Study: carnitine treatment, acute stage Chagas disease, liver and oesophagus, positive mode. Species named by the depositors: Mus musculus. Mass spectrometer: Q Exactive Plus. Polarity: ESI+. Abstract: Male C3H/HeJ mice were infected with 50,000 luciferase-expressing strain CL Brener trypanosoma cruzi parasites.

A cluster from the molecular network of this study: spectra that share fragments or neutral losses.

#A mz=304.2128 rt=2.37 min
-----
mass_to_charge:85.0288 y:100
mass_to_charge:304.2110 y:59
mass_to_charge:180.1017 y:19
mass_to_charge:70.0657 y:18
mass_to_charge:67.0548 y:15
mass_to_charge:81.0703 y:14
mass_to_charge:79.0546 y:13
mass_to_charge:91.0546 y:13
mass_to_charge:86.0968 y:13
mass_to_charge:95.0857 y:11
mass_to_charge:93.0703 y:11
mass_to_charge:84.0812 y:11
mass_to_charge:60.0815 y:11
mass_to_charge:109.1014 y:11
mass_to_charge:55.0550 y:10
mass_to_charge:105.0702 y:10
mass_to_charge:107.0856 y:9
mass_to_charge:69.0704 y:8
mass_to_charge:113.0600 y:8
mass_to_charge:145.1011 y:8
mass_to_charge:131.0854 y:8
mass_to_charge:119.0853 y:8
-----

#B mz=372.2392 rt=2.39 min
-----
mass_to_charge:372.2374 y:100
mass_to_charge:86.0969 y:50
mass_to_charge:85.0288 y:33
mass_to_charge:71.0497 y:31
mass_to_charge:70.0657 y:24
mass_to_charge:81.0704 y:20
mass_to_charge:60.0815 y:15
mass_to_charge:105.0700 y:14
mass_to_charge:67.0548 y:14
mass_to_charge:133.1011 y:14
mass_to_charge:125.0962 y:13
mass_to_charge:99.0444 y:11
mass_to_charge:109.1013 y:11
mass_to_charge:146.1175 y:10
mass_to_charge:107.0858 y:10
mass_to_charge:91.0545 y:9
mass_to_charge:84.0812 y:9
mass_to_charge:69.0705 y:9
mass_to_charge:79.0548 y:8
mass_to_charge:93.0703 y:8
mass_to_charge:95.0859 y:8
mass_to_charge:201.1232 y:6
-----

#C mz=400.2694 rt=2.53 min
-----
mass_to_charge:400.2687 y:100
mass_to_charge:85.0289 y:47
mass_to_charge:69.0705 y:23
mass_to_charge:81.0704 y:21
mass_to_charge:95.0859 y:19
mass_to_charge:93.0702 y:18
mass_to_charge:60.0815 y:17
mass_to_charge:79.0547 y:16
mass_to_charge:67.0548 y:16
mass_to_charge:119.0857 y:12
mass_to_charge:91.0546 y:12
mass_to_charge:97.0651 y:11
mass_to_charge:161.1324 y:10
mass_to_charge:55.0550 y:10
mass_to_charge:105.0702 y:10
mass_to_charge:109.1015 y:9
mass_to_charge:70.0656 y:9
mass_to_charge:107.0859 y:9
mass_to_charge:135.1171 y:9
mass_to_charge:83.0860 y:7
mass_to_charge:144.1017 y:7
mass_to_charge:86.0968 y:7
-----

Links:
C vs A: delta m/z 96.0566, +C6H8O
C vs B: delta m/z 28.0302, +C2H4

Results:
C: Lipid: CAR 14:2;O2 (C21H37NO6, [M+H]+).
A: Fragments are those of a acylcarnitine. Mass fits CAR 8:0;O, C15H29NO5, as [M+H]+. Only the carbons, unsaturation and extra oxygens of the chain are known.
B: [M+H]+ of CAR 12:2;O2, C19H33NO6 (rule-based lipid annotation). The places of the oxygens and of any double bond are not determined.
